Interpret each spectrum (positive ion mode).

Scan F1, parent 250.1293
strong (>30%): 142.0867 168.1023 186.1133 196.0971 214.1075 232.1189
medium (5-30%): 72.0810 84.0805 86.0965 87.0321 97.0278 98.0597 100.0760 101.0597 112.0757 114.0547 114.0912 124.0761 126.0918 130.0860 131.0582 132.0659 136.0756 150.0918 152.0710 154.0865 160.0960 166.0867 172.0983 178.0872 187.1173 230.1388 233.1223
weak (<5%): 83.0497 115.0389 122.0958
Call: Likely formula C10H19NO6 ([M+H]+, ion C10H20NO6+). Elutes at 21 s.
Peak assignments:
72.0810: C4H10N+ loss of C6H10O6
83.0497: C5H7O+ loss of C5H13NO5
84.0805: C5H10N+ loss of C5H10O6
86.0965: C5H12N+ loss of C5H8O6
97.0278: C5H5O2+ loss of C5H15NO4
98.0597: C5H8NO+ loss of C5H12O5
100.0760: C5H10NO+ loss of C5H10O5
101.0597: C5H9O2+ loss of C5H11NO4
112.0757: C6H10NO+ loss of C4H10O5
114.0547: C5H8NO2+ loss of C5H12O4
114.0912: C6H12NO+ loss of C4H8O5
115.0389: C5H7O3+ loss of C5H13NO3
122.0958: C8H12N+ loss of C2H8O6
124.0761: C7H10NO+ loss of C3H10O5
126.0918: C7H12NO+ loss of C3H8O5
130.0860: C6H12NO2+ loss of C4H8O4
132.0659: C5H10NO3+ loss of C5H10O3
136.0756: C8H10NO+ loss of C2H10O5
142.0867: C7H12NO2+ loss of C3H8O4
150.0918: C9H12NO+ loss of CH8O5
152.0710: C8H10NO2+ loss of C2H10O4
154.0865: C8H12NO2+ loss of C2H8O4
160.0960: C7H14NO3+ loss of C3H6O3
166.0867: C9H12NO2+ loss of CH8O4
168.1023: C9H14NO2+ loss of CH6O4
172.0983: C8H14NO3+ loss of C2H6O3
178.0872: C10H12NO2+ loss of H8O4
186.1133: C9H16NO3+ loss of CH2O2 + H2O
196.0971: C10H14NO3+ loss of 3 H2O
214.1075: C10H16NO4+ loss of 2 H2O
232.1189: C10H18NO5+ loss of H2O
Chance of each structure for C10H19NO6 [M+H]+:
CC(C)C(NCC1(O)OCC(O)C1O)C(=O)O (in silico), p=12%
CC(C)C(NCC(=O)C(O)C(O)CO)C(=O)O, p=8%
other, p=80%

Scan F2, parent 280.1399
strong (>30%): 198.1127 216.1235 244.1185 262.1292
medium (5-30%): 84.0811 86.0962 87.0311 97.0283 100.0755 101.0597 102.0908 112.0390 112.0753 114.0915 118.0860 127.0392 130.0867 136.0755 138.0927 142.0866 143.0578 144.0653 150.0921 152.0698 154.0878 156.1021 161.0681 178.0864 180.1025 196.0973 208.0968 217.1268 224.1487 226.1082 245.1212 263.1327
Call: Likely formula C11H21NO7 ([M+H]+, ion C11H22NO7+). Class: Carboxylic acids and derivatives. Elutes at 21 s.
Peak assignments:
84.0811: C5H10N+ loss of C6H12O7
86.0962: C5H12N+ loss of C6H10O7
97.0283: C5H5O2+ loss of C6H17NO5
100.0755: C5H10NO+ loss of C6H12O6
101.0597: C5H9O2+ loss of C6H13NO5
102.0908: C5H12NO+ loss of C6H10O6
112.0390: C5H6NO2+ loss of C6H16O5
112.0753: C6H10NO+ loss of C5H12O6
114.0915: C6H12NO+ loss of C5H10O6
118.0860: C5H12NO2+ loss of C6H10O5
127.0392: C6H7O3+ loss of C5H15NO4
130.0867: C6H12NO2+ loss of C5H10O5
136.0755: C8H10NO+ loss of C3H12O6
138.0927: C8H12NO+ loss of C3H10O6
142.0866: C7H12NO2+ loss of C4H10O5
144.0653: C6H10NO3+ loss of C5H12O4
150.0921: C9H12NO+ loss of C2H10O6
152.0698: C8H10NO2+ loss of C3H12O5
154.0878: C8H12NO2+ loss of C3H10O5
156.1021: C8H14NO2+ loss of C3H8O5
178.0864: C10H12NO2+ loss of CH10O5
180.1025: C10H14NO2+ loss of CH8O5
196.0973: C10H14NO3+ loss of CH8O4
198.1127: C10H16NO3+ loss of CH6O4
208.0968: C11H14NO3+ loss of H8O4
216.1235: C10H18NO4+ loss of CH2O2 + H2O
224.1487: C9H22NO5+ loss of C2O2
226.1082: C11H16NO4+ loss of 3 H2O
244.1185: C11H18NO5+ loss of 2 H2O
262.1292: C11H20NO6+ loss of H2O
Chance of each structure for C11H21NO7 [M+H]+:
N-(1-deoxy-fructopyranos-1-yl)-valine betaine, CC(C)C(NCC1(O)OCC(O)C(O)C1O)C(=O)O, p=10%
N-(1-Deoxy-1-fructosyl)valine, CC(C)C(NCC1(O)OC(CO)C(O)C1O)C(=O)O, p=9%
CC(C)C(NCC(=O)C(O)C(O)C(O)CO)C(=O)O, p=4%
other, p=77%

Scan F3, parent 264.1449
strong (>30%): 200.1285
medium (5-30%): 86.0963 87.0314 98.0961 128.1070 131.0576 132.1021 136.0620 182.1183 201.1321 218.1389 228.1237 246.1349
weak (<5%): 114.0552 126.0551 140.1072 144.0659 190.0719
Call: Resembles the [M+H]+ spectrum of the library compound (CC(C)(C)C(N)C(=O)OCC(=O)C(O)C(O)C(O)CO, m/z 294.1547); the precursor differs by -CH2O. So [M+H]+ of C11H21NO6. The scaffold is a hypothesis. Elutes at 24 s.
Peak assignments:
86.0963: C5H12N+ loss of C6H10O6
98.0961: C6H12N+ loss of C5H10O6
126.0551: C6H8NO2+ loss of C5H14O4
128.1070: C7H14NO+ loss of C4H8O5
132.1021: C6H14NO2+ loss of C5H8O4
140.1072: C8H14NO+ loss of C3H8O5
182.1183: C10H16NO2+ loss of CH6O4
200.1285: C10H18NO3+ loss of CH2O2 + H2O
218.1389: C10H20NO4+ loss of CH2O2
228.1237: C11H18NO4+ loss of 2 H2O
246.1349: C11H20NO5+ loss of H2O

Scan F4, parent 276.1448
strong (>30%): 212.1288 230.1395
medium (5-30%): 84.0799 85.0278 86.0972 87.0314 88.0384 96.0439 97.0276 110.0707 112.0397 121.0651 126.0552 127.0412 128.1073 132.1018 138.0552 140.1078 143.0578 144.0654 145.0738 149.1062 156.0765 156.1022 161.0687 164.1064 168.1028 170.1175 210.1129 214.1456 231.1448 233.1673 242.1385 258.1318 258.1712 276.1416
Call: Ion formula C12H22NO6+; adduct and structure open. Class: Carboxylic acids and derivatives. Elutes at 24 s.
Peak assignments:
84.0799: C5H10N+ loss of C7H12O6
85.0278: C4H5O2+ loss of C8H17NO4
86.0972: C5H12N+ loss of C7H10O6
88.0384: C3H6NO2+ loss of C9H16O4
96.0439: C5H6NO+ loss of C7H16O5
97.0276: C5H5O2+ loss of C7H17NO4
112.0397: C5H6NO2+ loss of C7H16O4
121.0651: C8H9O+ loss of C4H13NO5
126.0552: C6H8NO2+ loss of C6H14O4
128.1073: C7H14NO+ loss of C5H8O5
132.1018: C6H14NO2+ loss of C6H8O4
138.0552: C7H8NO2+ loss of C5H14O4
140.1078: C8H14NO+ loss of C4H8O5
144.0654: C6H10NO3+ loss of C6H12O3
156.1022: C8H14NO2+ loss of C4H8O4
164.1064: C10H14NO+ loss of C2H8O5
168.1028: C9H14NO2+ loss of C3H8O4
170.1175: C9H16NO2+ loss of C3H6O4
210.1129: C11H16NO3+ loss of CH6O3
212.1288: C11H18NO3+ loss of CH2O2 + H2O
214.1456: C11H20NO3+ loss of CH2O3
230.1395: C11H20NO4+ loss of CH2O2
258.1318: C12H20NO5+ loss of H2O
276.1416: C12H22NO6+ precursor
Chance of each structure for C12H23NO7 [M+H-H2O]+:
CC(C)CC(NCC(=O)C(O)C(O)C(O)CO)C(=O)O, p=17%
CC(C)CC(NC(C=O)C(O)C(O)C(O)CO)C(=O)O, p=16%
other, p=67%

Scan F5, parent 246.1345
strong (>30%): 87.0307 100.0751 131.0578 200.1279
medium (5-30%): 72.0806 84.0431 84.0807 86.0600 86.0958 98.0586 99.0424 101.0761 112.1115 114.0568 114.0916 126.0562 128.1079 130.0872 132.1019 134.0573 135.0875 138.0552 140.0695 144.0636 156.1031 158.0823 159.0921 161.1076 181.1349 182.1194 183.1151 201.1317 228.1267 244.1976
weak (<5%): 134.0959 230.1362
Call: Ion formula C11H20NO5+; adduct and structure open. Class: Carboxylic acids and derivatives. Elutes at 25 s.
Peak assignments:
72.0806: C4H10N+ loss of C7H10O5
84.0431: C4H6NO+ loss of C7H14O4
84.0807: C5H10N+ loss of C6H10O5
86.0600: C4H8NO+ loss of C7H12O4
86.0958: C5H12N+ loss of C6H8O5
98.0586: C5H8NO+ loss of C6H12O4
99.0424: C5H7O2+ loss of C6H13NO3
100.0751: C5H10NO+ loss of C6H10O4
112.1115: C7H14N+ loss of C4H6O5
114.0916: C6H12NO+ loss of C5H8O4
126.0562: C6H8NO2+ loss of C5H12O3
128.1079: C7H14NO+ loss of C4H6O4
130.0872: C6H12NO2+ loss of C5H8O3
132.1019: C6H14NO2+ loss of C5H6O3
134.0959: C9H12N+ loss of C2H8O5
140.0695: C7H10NO2+ loss of C4H10O3
144.0636: C6H10NO3+ loss of C5H10O2
156.1031: C8H14NO2+ loss of C3H6O3
158.0823: C7H12NO3+ loss of C4H8O2
200.1279: C10H18NO3+ loss of CH2O2

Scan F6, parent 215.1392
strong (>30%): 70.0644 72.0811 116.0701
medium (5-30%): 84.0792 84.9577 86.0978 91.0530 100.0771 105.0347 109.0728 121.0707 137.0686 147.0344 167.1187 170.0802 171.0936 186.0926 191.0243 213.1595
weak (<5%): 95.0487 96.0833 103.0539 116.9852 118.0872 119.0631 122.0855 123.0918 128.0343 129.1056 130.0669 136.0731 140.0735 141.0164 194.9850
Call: Likely formula C10H18N2O3 ([M+H]+, ion C10H19N2O3+). Class: Carboxylic acids and derivatives. Elutes at 31 s.
Peak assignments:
70.0644: C4H8N+ loss of C6H11NO3
72.0811: C4H10N+ loss of C6H9NO3
84.0792: C5H10N+ loss of C5H9NO3
86.0978: C5H12N+ loss of C5H7NO3
91.0530: C7H7+ loss of C3H12N2O3
95.0487: C6H7O+ loss of C4H12N2O2
100.0771: C5H10NO+ loss of C5H9NO2
103.0539: C8H7+ loss of C2H12N2O3
105.0347: C7H5O+ loss of C3H14N2O2
116.0701: C5H10NO2+ loss of C5H9NO
118.0872: C5H12NO2+ loss of C5H7NO
123.0918: C7H11N2+ loss of C3H8O3
128.0343: C5H6NO3+ loss of C5H13N
167.1187: C9H15N2O+ loss of CH4O2
170.0802: C8H12NO3+ loss of C2H7N

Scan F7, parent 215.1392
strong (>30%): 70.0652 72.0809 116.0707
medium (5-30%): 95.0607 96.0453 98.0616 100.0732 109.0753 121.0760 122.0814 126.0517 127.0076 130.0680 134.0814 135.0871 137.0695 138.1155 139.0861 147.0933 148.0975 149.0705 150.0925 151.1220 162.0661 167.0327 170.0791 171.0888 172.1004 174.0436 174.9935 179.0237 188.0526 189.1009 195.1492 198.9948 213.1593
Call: Likely formula C10H18N2O3 ([M+H]+, ion C10H19N2O3+). Class: Carboxylic acids and derivatives. Elutes at 34 s.
Peak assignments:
70.0652: C4H8N+ loss of C6H11NO3
72.0809: C4H10N+ loss of C6H9NO3
95.0607: C5H7N2+ loss of C5H12O3
96.0453: C5H6NO+ loss of C5H13NO2
98.0616: C5H8NO+ loss of C5H11NO2
109.0753: C6H9N2+ loss of C4H10O3
116.0707: C5H10NO2+ loss of C5H9NO
121.0760: C7H9N2+ loss of C3H10O3
134.0814: C5H12NO3+ loss of C5H7N
137.0695: C7H9N2O+ loss of C3H10O2
139.0861: C7H11N2O+ loss of C3H8O2
147.0933: C9H11N2+ loss of CH8O3
148.0975: C6H14NO3+ loss of C4H5N
149.0705: C8H9N2O+ loss of C2H10O2
150.0925: C9H12NO+ loss of CH7NO2
151.1220: C9H15N2+ loss of CH2O2 + H2O
170.0791: C8H12NO3+ loss of C2H7N
Chance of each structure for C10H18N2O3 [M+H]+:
Valylproline, CC(C)C(N)C(=O)N1CCCC1C(=O)O, p=40%
other, p=60%

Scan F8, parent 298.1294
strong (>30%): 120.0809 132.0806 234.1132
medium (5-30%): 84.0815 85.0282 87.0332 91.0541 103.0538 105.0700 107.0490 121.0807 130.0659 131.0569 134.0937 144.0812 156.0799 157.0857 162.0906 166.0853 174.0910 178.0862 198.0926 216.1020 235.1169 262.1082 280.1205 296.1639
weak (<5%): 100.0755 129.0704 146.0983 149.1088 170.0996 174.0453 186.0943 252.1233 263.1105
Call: Likely formula C14H19NO6 ([M+H]+, ion C14H20NO6+). Class: Carboxylic acids and derivatives. Elutes at 34 s.
Peak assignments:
84.0815: C5H10N+
85.0282: C4H5O2+
91.0541: C7H7+
100.0755: C5H10NO+ loss of C9H10O5
103.0538: C8H7+ loss of C6H13NO6
105.0700: C8H9+ loss of C6H11NO6
107.0490: C7H7O+ loss of C7H13NO5
120.0809: C8H10N+ loss of C6H10O6
129.0704: C10H9+ loss of C4H11NO6
130.0659: C9H8N+ loss of C5H12O6
132.0806: C9H10N+ loss of C5H10O6
144.0812: C10H10N+ loss of C4H10O6
156.0799: C11H10N+ loss of C3H10O6
162.0906: C10H12NO+ loss of C4H8O5
166.0853: C9H12NO2+ loss of C5H8O4
174.0910: C11H12NO+ loss of C3H8O5
178.0862: C10H12NO2+ loss of C4H8O4
198.0926: C13H12NO+ loss of CH8O5
216.1020: C13H14NO2+ loss of CH6O4
234.1132: C13H16NO3+ loss of CH2O2 + H2O
262.1082: C14H16NO4+ loss of 2 H2O
280.1205: C14H18NO5+ loss of H2O
Chance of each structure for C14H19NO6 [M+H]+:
O=C(O)C(Cc1ccccc1)NCC1(O)OCC(O)C1O, p=28%
O=CC(NC(Cc1ccccc1)C(=O)O)C(O)C(O)CO (in silico), p=5%
O=C(O)C(Cc1ccccc1)N=CC(O)C(O)C(O)CO (in silico), p=3%
other, p=64%

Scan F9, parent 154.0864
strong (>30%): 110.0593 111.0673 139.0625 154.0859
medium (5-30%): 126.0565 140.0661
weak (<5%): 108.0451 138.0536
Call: Ion formula C8H12NO2+; adduct and structure open. Class: Pyridines and derivatives. Elutes at 37 s.
Peak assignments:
108.0451: C6H6NO+ loss of C2H6O
110.0593: C6H8NO+ loss of C2H4O
126.0565: C6H8NO2+ loss of C2H4
154.0859: C8H12NO2+ precursor

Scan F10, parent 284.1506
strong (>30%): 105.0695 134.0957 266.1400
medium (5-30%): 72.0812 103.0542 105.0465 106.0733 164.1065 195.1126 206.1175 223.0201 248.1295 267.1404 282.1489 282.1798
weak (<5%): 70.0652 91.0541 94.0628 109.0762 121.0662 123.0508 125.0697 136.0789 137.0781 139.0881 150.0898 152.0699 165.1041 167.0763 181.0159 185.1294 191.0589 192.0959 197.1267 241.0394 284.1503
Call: Likely formula C14H21NO5 ([M+H]+, ion C14H22NO5+). Elutes at 43 s.
Peak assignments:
70.0652: C4H8N+
72.0812: C4H10N+
91.0541: C7H7+ loss of C7H15NO5
103.0542: C8H7+ loss of C6H15NO5
105.0695: C8H9+ loss of C6H13NO5
121.0662: C8H9O+ loss of C6H13NO4
134.0957: C9H12N+ loss of C5H10O5
150.0898: C9H12NO+ loss of C5H10O4
152.0699: C8H10NO2+ loss of C6H12O3
164.1065: C10H14NO+ loss of C4H8O4
206.1175: C12H16NO2+ loss of C2H6O3
248.1295: C14H18NO3+ loss of 2 H2O
266.1400: C14H20NO4+ loss of H2O
284.1503: C14H22NO5+ precursor
Chance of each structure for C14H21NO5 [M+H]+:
3,4,5,6-tetrahydroxy-2-(2-phenylethylamino)hexanal, O=CC(NCCc1ccccc1)C(O)C(O)C(O)CO, p=47%
other, p=53%

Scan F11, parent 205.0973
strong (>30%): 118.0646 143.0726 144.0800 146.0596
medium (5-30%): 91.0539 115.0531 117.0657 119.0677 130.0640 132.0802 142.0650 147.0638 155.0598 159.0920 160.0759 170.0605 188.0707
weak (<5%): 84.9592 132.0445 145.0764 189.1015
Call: [M+H]+, C11H12N2O2, NC(Cc1c[nH]c2ccccc12)C(=O)O, Tryptophan [level 2]. Compound class: Organoheterocyclic compounds > Indoles and derivatives. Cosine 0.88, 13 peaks. Elutes at 47 s.
Peak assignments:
91.0539: C7H7+ loss of C4H6N2O2
115.0531: C9H7+ loss of C2H6N2O2
117.0657: C4H9N2O2+ loss of C7H4
118.0646: C8H8N+ from *c1c[nH]c2ccccc12
130.0640: C9H8N+ indolylmethyl (quinolinium)
132.0802: C9H10N+ from *Cc1c[nH]c2ccccc12
142.0650: C10H8N+ loss of CH5NO2
144.0800: C10H10N+ loss of CH3NO2
146.0596: C9H8NO+ loss of C2H5NO
159.0920: C10H11N2+ tryptophan immonium
170.0605: C11H8NO+ loss of H2O + NH3
188.0707: C11H10NO2+ loss of NH3

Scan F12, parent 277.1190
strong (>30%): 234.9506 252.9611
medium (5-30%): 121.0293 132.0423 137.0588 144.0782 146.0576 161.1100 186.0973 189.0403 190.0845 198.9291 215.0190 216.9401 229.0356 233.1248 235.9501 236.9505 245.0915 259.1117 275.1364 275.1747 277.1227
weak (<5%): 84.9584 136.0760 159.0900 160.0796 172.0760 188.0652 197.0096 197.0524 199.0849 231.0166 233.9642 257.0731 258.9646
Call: No annotation. Elutes at 77 s.

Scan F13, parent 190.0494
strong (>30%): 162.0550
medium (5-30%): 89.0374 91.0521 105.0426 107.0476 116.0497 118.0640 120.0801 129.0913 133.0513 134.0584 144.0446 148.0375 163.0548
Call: Ion formula C10H8NO3+; adduct and structure open. Elutes at 83 s.
Peak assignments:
89.0374: C7H5+ loss of C3H3NO3
107.0476: C7H7O+ loss of C3HNO2
116.0497: C8H6N+ loss of C2H2O3
118.0640: C8H8N+ loss of C2O3
134.0584: C8H8NO+ loss of C2O2
144.0446: C9H6NO+ loss of CH2O2
148.0375: C8H6NO2+ loss of C2H2O
162.0550: C9H8NO2+ loss of CO

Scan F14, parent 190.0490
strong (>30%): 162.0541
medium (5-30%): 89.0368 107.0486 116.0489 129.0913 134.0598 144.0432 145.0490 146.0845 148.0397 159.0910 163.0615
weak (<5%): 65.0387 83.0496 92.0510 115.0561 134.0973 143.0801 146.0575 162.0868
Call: Ion formula C10H8NO3+; adduct and structure open. Elutes at 85 s.
Peak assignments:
65.0387: C5H5+ loss of C5H3NO3
89.0368: C7H5+ loss of C3H3NO3
107.0486: C7H7O+ loss of C3HNO2
116.0489: C8H6N+ loss of C2H2O3
134.0598: C8H8NO+ loss of C2O2
144.0432: C9H6NO+ loss of CH2O2
148.0397: C8H6NO2+ loss of C2H2O
162.0541: C9H8NO2+ loss of CO

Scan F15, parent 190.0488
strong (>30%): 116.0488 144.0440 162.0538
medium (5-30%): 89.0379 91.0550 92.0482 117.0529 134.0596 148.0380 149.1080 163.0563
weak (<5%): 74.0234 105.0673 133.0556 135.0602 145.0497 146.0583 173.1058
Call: C10H7NO3, [M+H]+: Kynurenic acid or an isomer (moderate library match). O=C(O)c1cc(=O)c2ccccc2[nH]1 The spectrum does not separate it from 1-oxo-1,2-dihydroisoquinoline-3-carboxylic acid (O=C(O)c1cc2ccccc2c(=O)[nH]1). Class: Organoheterocyclic compounds / Quinolines and derivatives. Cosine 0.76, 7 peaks. Elutes at 102 s.
Peak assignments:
89.0379: C7H5+ loss of C3H3NO3
116.0488: C8H6N+ loss of C2H2O3
134.0596: C8H8NO+ loss of C2O2
144.0440: C9H6NO+ loss of CH2O2
162.0538: C9H8NO2+ loss of CO

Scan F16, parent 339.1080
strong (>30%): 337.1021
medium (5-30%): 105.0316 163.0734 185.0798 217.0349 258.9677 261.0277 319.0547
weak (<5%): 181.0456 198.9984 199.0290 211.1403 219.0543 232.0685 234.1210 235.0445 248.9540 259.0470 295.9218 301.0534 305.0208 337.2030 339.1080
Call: Unknown. Elutes at 116 s.

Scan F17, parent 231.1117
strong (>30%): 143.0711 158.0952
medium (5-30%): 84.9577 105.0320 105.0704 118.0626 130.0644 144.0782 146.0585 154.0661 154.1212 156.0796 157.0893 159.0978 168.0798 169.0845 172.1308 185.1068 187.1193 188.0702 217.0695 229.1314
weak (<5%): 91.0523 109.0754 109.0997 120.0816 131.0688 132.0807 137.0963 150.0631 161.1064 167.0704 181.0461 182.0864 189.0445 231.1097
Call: C13H14N2O2, [M+H]+: Tetrahydroharman-3-carboxylic acid or an isomer (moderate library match). CC1NC(C(=O)O)Cc2c1[nH]c1ccccc21. Class: Harmala alkaloids. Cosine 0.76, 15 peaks. Elutes at 142 s.
Peak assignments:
130.0644: C9H8N+ loss of C4H7NO2
146.0585: C9H8NO+ loss of C4H7NO
154.0661: C11H8N+ loss of C2H7NO2
156.0796: C11H10N+ loss of C2H5NO2
158.0952: C11H12N+ loss of C2H3NO2
168.0798: C12H10N+ loss of CH5NO2
188.0702: C11H10NO2+ loss of C2H5N
231.1097: C13H15N2O2+ precursor

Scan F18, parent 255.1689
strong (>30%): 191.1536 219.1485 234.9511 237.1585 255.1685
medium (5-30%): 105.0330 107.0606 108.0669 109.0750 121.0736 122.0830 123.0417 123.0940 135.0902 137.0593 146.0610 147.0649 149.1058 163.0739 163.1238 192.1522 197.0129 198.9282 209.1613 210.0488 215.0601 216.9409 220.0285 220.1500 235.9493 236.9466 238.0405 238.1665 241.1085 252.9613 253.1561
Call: Likely formula C13H22N2O3 ([M+H]+, ion C13H23N2O3+). Class: Hydroxy acids and derivatives. Elutes at 149 s.
Peak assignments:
105.0330: C7H5O+ loss of C6H18N2O2
107.0606: C6H7N2+ loss of C7H16O3
108.0669: C3H10NO3+ loss of C10H13N
109.0750: C6H9N2+ loss of C7H14O3
135.0902: C8H11N2+ loss of C5H12O3
137.0593: C8H9O2+ loss of C5H14N2O
149.1058: C9H13N2+ loss of C4H10O3
163.0739: C10H11O2+ loss of C3H12N2O
163.1238: C10H15N2+ loss of C3H8O3
191.1536: C12H19N2+ loss of CH2O2 + H2O
219.1485: C13H19N2O+ loss of 2 H2O
237.1585: C13H21N2O2+ loss of H2O
255.1685: C13H23N2O3+ precursor

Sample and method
Source: Homo sapiens
Instrument: impact
Study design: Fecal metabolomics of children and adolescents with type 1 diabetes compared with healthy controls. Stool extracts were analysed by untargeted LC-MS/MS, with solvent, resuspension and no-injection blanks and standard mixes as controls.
Extract: methanol-water (1:1)
Material: feces
Clinical group: type 1 diabetes
Method: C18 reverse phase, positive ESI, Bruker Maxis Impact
Data set: SEED Grants - - Fecal
Keywords: GNPS, SEED Grants, Metabolomics, Fecal
